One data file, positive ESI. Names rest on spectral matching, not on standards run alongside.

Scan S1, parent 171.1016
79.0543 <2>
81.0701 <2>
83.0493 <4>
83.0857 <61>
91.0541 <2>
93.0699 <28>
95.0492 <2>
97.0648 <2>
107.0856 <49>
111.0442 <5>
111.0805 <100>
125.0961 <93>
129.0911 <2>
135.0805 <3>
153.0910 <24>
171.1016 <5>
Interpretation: C9H15O3+; most likely C9H14O3 as [M+H]+. No structure assigned. Likely class: Lactones. Estimated probability 0.92. Retention 253 s.

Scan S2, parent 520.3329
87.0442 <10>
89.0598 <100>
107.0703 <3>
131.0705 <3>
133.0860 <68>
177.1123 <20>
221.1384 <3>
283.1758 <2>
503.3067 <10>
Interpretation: C22H46O12, seen as [M+NH4]+. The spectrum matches undecaethylene glycol, C(COCCOCCOCCOCCOCCOCCOCCOCCO)OCCOCCO (MSI level 2). Regioisomers cannot be ruled out by MS2. Class: Organic oxygen compounds / Organooxygen compounds. Retention 256 s.

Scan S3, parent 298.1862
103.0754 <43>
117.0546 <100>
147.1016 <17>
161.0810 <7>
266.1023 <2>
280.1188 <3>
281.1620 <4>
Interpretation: C12H28NO7+; most likely C12H24O7 as [M+NH4]+. No structure assigned. Likely class: Carboxylic acids and derivatives. Estimated probability 1.00. Retention 257 s.
Possible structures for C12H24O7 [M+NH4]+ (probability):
COCCOCCOCCOCCOCC(=O)OC: 0.43
COCCOCCOCCOCCOC(=O)COC: 0.25
other: 0.32

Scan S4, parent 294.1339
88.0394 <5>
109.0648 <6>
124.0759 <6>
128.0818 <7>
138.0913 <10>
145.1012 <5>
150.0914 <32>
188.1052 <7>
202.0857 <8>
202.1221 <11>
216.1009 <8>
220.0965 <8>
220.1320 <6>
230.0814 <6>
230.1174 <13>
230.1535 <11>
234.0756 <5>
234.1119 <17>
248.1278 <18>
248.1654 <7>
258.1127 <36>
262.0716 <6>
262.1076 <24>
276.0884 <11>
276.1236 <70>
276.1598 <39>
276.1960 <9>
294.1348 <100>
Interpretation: The ion is C15H20NO5+. Estimated probability 1.00. Retention 258 s.

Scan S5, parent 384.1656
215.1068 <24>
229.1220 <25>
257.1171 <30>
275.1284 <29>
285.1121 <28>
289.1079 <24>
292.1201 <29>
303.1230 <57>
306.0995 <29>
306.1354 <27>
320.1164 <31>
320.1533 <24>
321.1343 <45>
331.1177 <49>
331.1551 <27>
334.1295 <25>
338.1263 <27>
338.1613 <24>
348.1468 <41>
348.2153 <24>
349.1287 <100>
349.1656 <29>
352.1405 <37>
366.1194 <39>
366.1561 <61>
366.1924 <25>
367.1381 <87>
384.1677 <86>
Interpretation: The ion is C18H26NO8+. Estimated probability 1.00. Retention 258 s.

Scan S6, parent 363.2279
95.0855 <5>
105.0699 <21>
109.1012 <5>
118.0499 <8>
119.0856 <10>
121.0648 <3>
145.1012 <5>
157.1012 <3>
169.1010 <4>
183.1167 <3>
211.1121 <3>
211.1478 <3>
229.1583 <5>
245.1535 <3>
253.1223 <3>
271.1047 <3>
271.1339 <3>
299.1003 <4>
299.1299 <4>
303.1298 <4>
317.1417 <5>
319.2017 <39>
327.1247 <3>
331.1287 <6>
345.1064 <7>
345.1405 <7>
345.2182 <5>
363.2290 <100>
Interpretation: The ion is C20H31N2O4+. Estimated probability 0.92. Retention 259 s.

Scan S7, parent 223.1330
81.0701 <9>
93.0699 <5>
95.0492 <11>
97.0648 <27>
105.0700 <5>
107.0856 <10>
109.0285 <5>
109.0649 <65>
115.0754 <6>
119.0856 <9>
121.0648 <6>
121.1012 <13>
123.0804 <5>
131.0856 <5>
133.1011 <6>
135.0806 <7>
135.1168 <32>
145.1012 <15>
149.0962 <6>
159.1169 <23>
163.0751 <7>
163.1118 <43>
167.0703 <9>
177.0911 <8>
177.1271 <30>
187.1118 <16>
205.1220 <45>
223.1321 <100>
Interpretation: The ion is C13H19O3+. Estimated probability 1.00. Retention 261 s.

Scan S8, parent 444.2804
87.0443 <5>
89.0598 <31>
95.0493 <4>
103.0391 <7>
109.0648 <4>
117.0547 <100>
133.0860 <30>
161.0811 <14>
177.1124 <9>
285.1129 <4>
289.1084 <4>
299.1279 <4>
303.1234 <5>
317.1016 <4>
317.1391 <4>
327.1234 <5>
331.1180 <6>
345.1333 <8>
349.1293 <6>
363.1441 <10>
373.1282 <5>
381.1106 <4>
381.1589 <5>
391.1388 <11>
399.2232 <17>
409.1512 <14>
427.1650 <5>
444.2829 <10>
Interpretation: C19H42NO10+; most likely C19H38O10 as [M+NH4]+. No structure assigned. Likely class: Carboxylic acids and derivatives. Estimated probability 0.98. Retention 261 s.
Possible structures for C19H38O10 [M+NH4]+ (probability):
CCOCCOCCOCCOCCOCCOCCOCCOCC(=O)OC: 0.16
other: 0.84

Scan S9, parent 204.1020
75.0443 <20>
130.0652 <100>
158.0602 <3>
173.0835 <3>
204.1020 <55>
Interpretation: The ion is C12H14NO2+. Estimated probability 0.99. Retention 267 s.

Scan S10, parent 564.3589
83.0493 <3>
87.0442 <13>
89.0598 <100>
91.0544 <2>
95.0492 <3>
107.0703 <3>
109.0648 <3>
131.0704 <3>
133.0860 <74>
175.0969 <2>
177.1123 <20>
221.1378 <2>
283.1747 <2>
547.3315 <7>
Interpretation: [M+NH4]+ of C24H50O13. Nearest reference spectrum dodecaethylene glycol, OCCOCCOCCOCCOCCOCCOCCOCCOCCOCCOCCOCCO; the fit is partial, so an isomer is as likely. Belongs to Organic oxygen compounds / Organooxygen compounds. Retention 267 s.

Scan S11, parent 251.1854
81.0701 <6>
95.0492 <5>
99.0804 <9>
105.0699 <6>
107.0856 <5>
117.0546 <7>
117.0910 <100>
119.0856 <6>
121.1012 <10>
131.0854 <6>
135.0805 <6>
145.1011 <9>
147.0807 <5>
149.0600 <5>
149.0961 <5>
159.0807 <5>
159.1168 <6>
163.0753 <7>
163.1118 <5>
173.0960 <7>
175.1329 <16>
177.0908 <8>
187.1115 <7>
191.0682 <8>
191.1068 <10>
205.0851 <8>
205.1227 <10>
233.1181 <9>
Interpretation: C12H27O5+; most likely C12H26O5 as [M+H]+. No structure assigned. Likely class: Organooxygen compounds. Estimated probability 0.99. Retention 271 s.

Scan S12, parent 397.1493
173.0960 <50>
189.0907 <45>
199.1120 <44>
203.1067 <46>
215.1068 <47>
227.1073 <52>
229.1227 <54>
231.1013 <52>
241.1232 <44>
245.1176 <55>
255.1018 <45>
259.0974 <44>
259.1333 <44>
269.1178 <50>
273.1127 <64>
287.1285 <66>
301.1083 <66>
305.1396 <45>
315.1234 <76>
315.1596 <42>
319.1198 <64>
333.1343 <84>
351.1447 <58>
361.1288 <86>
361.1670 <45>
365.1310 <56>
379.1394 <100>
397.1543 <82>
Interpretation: No confident match or formula. Retention 271 s.

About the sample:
Source given for the study: environmental samples
Instrument: Q Exactive
Material: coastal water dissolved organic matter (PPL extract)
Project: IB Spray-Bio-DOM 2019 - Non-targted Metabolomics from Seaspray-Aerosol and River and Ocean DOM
